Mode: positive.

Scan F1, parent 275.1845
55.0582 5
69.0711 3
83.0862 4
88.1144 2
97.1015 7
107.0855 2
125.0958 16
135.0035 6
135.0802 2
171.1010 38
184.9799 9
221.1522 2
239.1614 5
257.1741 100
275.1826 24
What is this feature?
C14H27O5+; most likely C14H26O5 as [M+H]+. No structure assigned. Retention time: 22 s.
Possible structures for C14H26O5 [M+H]+ (probability): 0.45 neopentyl glycol azelate, CC(C)(CO)COC(=O)CCCCCCCC(=O)O; 0.12 9-(5-hydroxypentoxy)-9-oxononanoic acid, O=C(O)CCCCCCCC(=O)OCCCCCO; 0.43 other
Peaks: 83.0862 C6H11+; 97.1015 C7H13+; 125.0958 C8H13O+; 171.1010 C9H15O3+; 257.1741 C14H25O4+ (loss of H2O); 275.1826 C14H27O5+ precursor

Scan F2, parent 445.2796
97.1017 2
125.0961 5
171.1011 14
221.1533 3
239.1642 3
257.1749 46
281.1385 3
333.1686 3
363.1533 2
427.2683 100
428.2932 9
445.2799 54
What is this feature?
C23H41O8+; most likely C23H40O8 as [M+H]+. No structure assigned. Retention time: 23 s.
Possible structures for C23H40O8 [M+H]+ (probability): 0.14 CC(C)(COC(=O)CCCCCCCC(=O)O)COC(=O)CCCCCCCC(=O)O (in silico); 0.04 O=C(O)CCCCCCCC(=O)OCCCCCOC(=O)CCCCCCCC(=O)O (in silico); 0.82 other
Peaks: 125.0961 C8H13O+; 171.1011 C9H15O3+; 257.1749 C14H25O4+; 427.2683 C23H39O7+ (loss of H2O); 445.2799 C23H41O8+ precursor

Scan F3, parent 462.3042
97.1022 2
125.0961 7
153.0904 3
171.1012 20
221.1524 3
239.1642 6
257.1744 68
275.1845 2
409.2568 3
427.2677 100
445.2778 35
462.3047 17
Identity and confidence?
C23H44NO8+; most likely C23H40O8 as [M+NH4]+. No structure assigned. Retention time: 23 s.
Possible structures for C23H40O8 [M+NH4]+ (probability): 0.07 CC(C)(COC(=O)CCCCCCCC(=O)O)COC(=O)CCCCCCCC(=O)O (in silico); 0.07 O=C(O)CCCCCCCC(=O)OCCCCCOC(=O)CCCCCCCC(=O)O (in silico); 0.86 other
Peaks: 125.0961 C8H13O+; 171.1012 C9H15O3+; 239.1642 C14H23O3+; 257.1744 C14H25O4+; 427.2677 C23H39O7+ (loss of H2O + NH3); 445.2778 C23H41O8+ (loss of NH3); 462.3047 C23H44NO8+ precursor

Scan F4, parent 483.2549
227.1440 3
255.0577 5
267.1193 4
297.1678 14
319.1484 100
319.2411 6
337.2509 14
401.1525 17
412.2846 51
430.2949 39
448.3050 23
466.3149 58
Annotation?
Unassigned. Retention time: 23 s.

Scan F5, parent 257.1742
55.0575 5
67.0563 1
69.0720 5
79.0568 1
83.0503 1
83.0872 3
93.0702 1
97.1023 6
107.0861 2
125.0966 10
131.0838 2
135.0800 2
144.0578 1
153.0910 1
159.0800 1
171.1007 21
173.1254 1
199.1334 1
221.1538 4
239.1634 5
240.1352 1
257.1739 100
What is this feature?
Ion formula C14H25O4+; adduct and structure open. Co-elutes with F1, which gives this ion as a fragment: possibly formed in the source. Retention time: 24 s.
Peaks: 97.1023 C7H13+; 107.0861 C8H11+; 125.0966 C8H13O+; 135.0800 C9H11O+; 153.0910 C9H13O2+; 159.0800 C11H11O+ (loss of C3H14O3); 171.1007 C9H15O3+ (loss of C5H10O); 221.1538 C14H21O2+ (loss of 2 H2O); 239.1634 C14H23O3+ (loss of H2O); 257.1739 C14H25O4+ precursor

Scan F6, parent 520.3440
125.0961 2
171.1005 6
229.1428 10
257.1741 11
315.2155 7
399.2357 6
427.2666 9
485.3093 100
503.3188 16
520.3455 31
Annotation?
C26H50NO9+; most likely C26H46O9 as [M+NH4]+. No structure assigned. Likely class: Hydroxy acids and derivatives. Retention time: 26 s.
Possible structures for C26H46O9 [M+NH4]+ (probability): 0.15 O=C(O)CCCCCCCC(=O)OCCCCCOC(=O)CCCCCCCC(=O)OCCCO (in silico); 0.85 other
Peaks: 171.1005 C9H15O3+; 229.1428 C12H21O4+; 257.1741 C14H25O4+; 315.2155 C17H31O5+; 427.2666 C23H39O7+ (loss of C3H11NO2); 485.3093 C26H45O8+ (loss of H2O + NH3); 503.3188 C26H47O9+ (loss of NH3); 520.3455 C26H50NO9+ precursor

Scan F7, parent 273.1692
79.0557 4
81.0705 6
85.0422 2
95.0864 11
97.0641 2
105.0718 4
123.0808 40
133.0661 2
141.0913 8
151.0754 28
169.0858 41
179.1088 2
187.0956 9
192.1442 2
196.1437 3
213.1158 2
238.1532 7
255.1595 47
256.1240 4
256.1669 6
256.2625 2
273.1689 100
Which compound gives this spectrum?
Ion formula C14H25O5+; adduct and structure open. Retention time: 27 s.
Peaks: 81.0705 C6H9+; 95.0864 C7H11+; 123.0808 C8H11O+; 141.0913 C8H13O2+; 169.0858 C9H13O3+; 187.0956 C9H15O4+ (loss of C5H10O); 255.1595 C14H23O4+ (loss of H2O); 273.1689 C14H25O5+ precursor

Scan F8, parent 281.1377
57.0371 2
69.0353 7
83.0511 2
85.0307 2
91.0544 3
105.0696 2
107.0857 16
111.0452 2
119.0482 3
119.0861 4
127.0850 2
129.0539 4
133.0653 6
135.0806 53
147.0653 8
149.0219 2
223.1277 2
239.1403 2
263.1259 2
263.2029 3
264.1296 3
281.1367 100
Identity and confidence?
Ion formula C15H21O5+; adduct and structure open. Retention time: 27 s.
Peaks: 91.0544 C7H7+; 107.0857 C8H11+; 119.0482 C8H7O+; 119.0861 C9H11+; 129.0539 C6H9O3+; 133.0653 C9H9O+; 135.0806 C9H11O+; 147.0653 C6H11O4+; 263.1259 C15H19O4+ (loss of H2O); 281.1367 C15H21O5+ precursor

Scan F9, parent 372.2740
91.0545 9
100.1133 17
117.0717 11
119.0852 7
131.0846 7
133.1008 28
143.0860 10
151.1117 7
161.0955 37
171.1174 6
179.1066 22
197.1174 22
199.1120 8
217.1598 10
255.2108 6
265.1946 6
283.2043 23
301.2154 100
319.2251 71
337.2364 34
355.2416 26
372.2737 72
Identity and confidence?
C20H38NO5+; most likely C20H34O5 as [M+NH4]+. No structure assigned. Retention time: 27 s.
Possible structures for C20H34O5 [M+NH4]+ (probability): 0.38 PGD1, CCCCCC(O)C=CC1C(=O)CC(O)C1CCCCCCC(=O)O; 0.03 11-epi-8-F2t-IsoP, CCCCCC1C(O)CC(O)C1C=CC(O)CC=CCCCC(=O)O; 0.59 other
Peaks: 91.0545 C7H7+; 119.0852 C9H11+; 131.0846 C10H11+; 133.1008 C10H13+; 143.0860 C11H11+; 151.1117 C10H15O+; 161.0955 C11H13O+; 171.1174 C13H15+; 179.1066 C11H15O2+; 197.1174 C11H17O3+; 199.1120 C14H15O+; 255.2108 C19H27+; 283.2043 C20H27O+ (loss of H11NO4); 301.2154 C20H29O2+ (loss of H9NO3); 319.2251 C20H31O3+ (loss of 2 H2O + NH3); 337.2364 C20H33O4+ (loss of H2O + NH3); 372.2737 C20H38NO5+ precursor

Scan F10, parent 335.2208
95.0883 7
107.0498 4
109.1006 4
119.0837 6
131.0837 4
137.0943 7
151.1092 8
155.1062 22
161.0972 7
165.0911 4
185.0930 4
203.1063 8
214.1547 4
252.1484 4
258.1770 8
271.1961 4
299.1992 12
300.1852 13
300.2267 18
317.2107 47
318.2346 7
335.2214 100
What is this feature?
Ion formula C20H31O4+; adduct and structure open. Retention time: 30 s.
Peaks: 107.0498 C7H7O+; 109.1006 C8H13+; 155.1062 C9H15O2+; 165.0911 C10H13O2+; 203.1063 C13H15O2+; 299.1992 C20H27O2+ (loss of 2 H2O); 317.2107 C20H29O3+ (loss of H2O); 335.2214 C20H31O4+ precursor

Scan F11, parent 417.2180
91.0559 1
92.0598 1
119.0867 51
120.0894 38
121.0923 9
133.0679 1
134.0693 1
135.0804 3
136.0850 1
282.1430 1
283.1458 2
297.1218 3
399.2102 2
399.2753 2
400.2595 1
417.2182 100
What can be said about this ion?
Formula only (level 4): C23H29FN2O4, [M+H]+. Retention time: 32 s.
Peaks: 297.1218 C17H17N2O3+; 399.2102 C23H28FN2O3+ (loss of H2O); 417.2182 C23H30FN2O4+ precursor

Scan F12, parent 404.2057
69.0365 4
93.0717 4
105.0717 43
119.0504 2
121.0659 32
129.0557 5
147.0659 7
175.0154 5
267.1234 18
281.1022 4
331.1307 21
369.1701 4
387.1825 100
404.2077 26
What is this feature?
C22H30NO6+; most likely C22H26O6 as [M+NH4]+. No structure assigned. Retention time: 38 s.
Possible structures for C22H26O6 [M+NH4]+ (probability): 0.47 Cc1ccc(C2OC3COC(c4ccc(C)cc4)OC3C(C(O)CO)O2)cc1; 0.06 Cc1cccc(C2OC3COC(c4cccc(C)c4)OC3C(C(O)CO)O2)c1; 0.05 Cc1ccccc1C1OC2COC(c3ccccc3C)OC2C(C(O)CO)O1; 0.04 Cc1ccc(C2OCC(C3OC(c4ccc(C)cc4)OC3C(O)CO)O2)cc1; 0.38 other
Peaks: 121.0659 C8H9O+; 129.0557 C6H9O3+; 147.0659 C6H11O4+; 267.1234 C14H19O5+; 281.1022 C14H17O6+; 369.1701 C22H25O5+ (loss of H2O + NH3); 387.1825 C22H27O6+ (loss of NH3); 404.2077 C22H30NO6+ precursor

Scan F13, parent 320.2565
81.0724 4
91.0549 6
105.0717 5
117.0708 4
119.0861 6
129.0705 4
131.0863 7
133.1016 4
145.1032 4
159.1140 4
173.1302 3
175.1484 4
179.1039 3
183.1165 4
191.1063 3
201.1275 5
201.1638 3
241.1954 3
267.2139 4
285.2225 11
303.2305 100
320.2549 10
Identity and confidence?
Ion formula C20H34NO2+; adduct and structure open. Retention time: 43 s.
Peaks: 91.0549 C7H7+; 117.0708 C9H9+; 119.0861 C9H11+; 129.0705 C10H9+; 131.0863 C10H11+; 285.2225 C20H29O+ (loss of H2O + NH3); 303.2305 C20H31O2+ (loss of NH3); 320.2549 C20H34NO2+ precursor

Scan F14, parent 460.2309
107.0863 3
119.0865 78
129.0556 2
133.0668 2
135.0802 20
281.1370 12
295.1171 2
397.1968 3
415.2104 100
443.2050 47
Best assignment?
C25H34NO7+; most likely C25H30O7 as [M+NH4]+. No structure assigned. Retention time: 43 s.
Peaks: 119.0865 C9H11+; 135.0802 C9H11O+; 281.1370 C15H21O5+; 415.2104 C24H31O6+ (loss of CH3NO); 443.2050 C25H31O7+ (loss of NH3)

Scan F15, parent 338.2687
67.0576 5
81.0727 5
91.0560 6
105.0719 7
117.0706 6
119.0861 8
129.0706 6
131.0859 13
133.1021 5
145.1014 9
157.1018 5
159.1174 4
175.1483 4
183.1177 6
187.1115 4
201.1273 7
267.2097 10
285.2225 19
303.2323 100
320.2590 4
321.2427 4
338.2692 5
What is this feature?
Ion formula C20H36NO3+; adduct and structure open. Retention time: 47 s.
Peaks: 117.0706 C9H9+; 119.0861 C9H11+; 129.0706 C10H9+; 131.0859 C10H11+; 133.1021 C10H13+; 145.1014 C11H13+; 157.1018 C12H13+; 159.1174 C12H15+; 175.1483 C13H19+; 183.1177 C14H15+; 267.2097 C20H27+ (loss of H9NO3); 285.2225 C20H29O+ (loss of 2 H2O + NH3); 303.2323 C20H31O2+ (loss of H2O + NH3); 321.2427 C20H33O3+ (loss of NH3); 338.2692 C20H36NO3+ precursor

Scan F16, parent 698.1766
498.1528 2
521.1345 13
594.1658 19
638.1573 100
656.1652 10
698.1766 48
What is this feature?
Unassigned. Retention time: 65 s.

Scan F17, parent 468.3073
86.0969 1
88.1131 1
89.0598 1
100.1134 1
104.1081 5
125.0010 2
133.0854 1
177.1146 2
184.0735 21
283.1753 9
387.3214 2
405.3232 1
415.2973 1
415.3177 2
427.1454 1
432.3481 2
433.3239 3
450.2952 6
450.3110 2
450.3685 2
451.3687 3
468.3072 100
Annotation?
Fragments are those of a lysophosphatidylcholine. Mass fits LPC 14:0, C22H46NO7P, as [M+H]+. Retention time: 67 s.
Peaks: 86.0969 C5H12N+; 88.1131 C5H14N+; 89.0598 C4H9O2+; 104.1081 C5H14NO+; 125.0010 C2H6O4P+; 133.0854 C6H13O3+; 184.0735 C5H15NO4P+; 450.2952 C22H45NO6P+ (loss of H2O); 468.3072 C22H47NO7P+ precursor

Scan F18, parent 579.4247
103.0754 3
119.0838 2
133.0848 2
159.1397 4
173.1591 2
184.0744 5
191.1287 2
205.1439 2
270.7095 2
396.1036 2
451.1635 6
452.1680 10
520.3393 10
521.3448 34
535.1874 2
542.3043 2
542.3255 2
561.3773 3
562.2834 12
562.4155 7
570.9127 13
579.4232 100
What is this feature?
Not annotated. Retention time: 79 s.

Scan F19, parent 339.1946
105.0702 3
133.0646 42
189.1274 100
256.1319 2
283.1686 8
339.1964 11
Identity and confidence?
Ion formula C22H27O3+; adduct and structure open. Retention time: 91 s.
Peaks: 133.0646 C9H9O+; 189.1274 C13H17O+; 283.1686 C19H23O2+ (loss of C3H4O); 339.1964 C22H27O3+ precursor

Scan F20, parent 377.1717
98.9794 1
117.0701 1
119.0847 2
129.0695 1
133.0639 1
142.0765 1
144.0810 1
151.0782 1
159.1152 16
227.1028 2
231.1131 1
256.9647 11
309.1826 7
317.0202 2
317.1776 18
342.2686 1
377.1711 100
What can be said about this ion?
No annotation. Retention time: 91 s.

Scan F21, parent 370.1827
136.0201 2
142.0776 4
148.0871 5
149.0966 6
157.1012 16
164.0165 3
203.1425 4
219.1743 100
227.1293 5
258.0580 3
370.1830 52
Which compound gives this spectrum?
Ion formula C22H28NO2S+; adduct and structure open. Retention time: 96 s.
Peaks: 149.0966 C10H13O+; 157.1012 C12H13+; 203.1425 C14H19O+; 219.1743 C15H23O+; 370.1830 C22H28NO2S+ precursor

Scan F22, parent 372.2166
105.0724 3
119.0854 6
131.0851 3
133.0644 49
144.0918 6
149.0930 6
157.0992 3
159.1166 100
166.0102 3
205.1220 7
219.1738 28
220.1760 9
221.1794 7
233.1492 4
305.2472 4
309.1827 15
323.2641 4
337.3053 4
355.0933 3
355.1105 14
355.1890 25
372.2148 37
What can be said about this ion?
C22H30NO4+; most likely C22H26O4 as [M+NH4]+. No structure assigned. Retention time: 98 s.
Peaks: 119.0854 C9H11+; 133.0644 C9H9O+; 159.1166 C12H15+; 205.1220 C13H17O2+; 219.1738 C15H23O+; 309.1827 C21H25O2+ (loss of CH5NO2); 355.1890 C22H27O4+ (loss of NH3); 372.2148 C22H30NO4+ precursor

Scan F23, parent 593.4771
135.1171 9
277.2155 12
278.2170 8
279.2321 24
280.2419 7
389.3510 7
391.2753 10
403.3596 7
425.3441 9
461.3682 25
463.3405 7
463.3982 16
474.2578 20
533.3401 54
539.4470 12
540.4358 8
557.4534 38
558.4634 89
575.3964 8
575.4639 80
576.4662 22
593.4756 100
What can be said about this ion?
Ion formula C36H65O6+; adduct and structure open. Retention time: 110 s.
Peaks: 135.1171 C10H15+; 277.2155 C18H29O2+; 279.2321 C18H31O2+; 403.3596 C27H47O2+; 463.3405 C28H47O5+; 463.3982 C26H55O6+; 539.4470 C36H59O3+ (loss of 3 H2O); 557.4534 C36H61O4+ (loss of 2 H2O); 558.4634 C36H62O4+•; 575.4639 C36H63O5+ (loss of H2O); 593.4756 C36H65O6+ precursor

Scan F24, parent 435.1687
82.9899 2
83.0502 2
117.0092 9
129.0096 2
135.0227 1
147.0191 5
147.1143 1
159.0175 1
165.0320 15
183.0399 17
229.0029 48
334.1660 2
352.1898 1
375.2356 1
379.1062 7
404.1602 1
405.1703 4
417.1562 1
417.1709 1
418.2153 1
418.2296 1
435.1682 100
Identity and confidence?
C19H33O7P2+; most likely C19H32O7P2 as [M+H]+. No structure assigned. Retention time: 114 s.
Possible structures for C19H32O7P2 [M+H]+ (probability): 0.20 CC(C)(C)c1ccc(OP2OCC(CO)(COP(O)O)CO2)c(C(C)(C)C)c1 (in silico); 0.80 other
Peaks: 83.0502 C5H7O+; 165.0320 C5H10O4P+; 229.0029 C5H11O6P2+; 379.1062 C15H25O7P2+ (loss of C4H8); 435.1682 C19H33O7P2+ precursor

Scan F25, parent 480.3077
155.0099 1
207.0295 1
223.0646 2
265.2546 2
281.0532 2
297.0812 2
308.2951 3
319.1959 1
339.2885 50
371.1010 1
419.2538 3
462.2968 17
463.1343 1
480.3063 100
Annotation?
lysophosphatidylethanolamine; LPE 18:1; C23H46NO7P; [M+H]+. Retention time: 115 s.
Peaks: 308.2951 C20H38NO+; 339.2885 C21H39O3+; 419.2538 C21H40O6P+ (loss of C2H7NO); 462.2968 C23H45NO6P+ (loss of H2O); 480.3063 C23H47NO7P+ precursor

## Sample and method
Species: Homo sapiens
Study design: Postmortem serum from infants who died of Sudden Infant Death Syndrome was compared with control infants by lipidomics. Pooled plasma, experiment pool and lipid standard runs serve as quality and reference samples.
Method: positive mode
Clinical group: Sudden Infant Death Syndrome
Material: postmortem serum
Dataset: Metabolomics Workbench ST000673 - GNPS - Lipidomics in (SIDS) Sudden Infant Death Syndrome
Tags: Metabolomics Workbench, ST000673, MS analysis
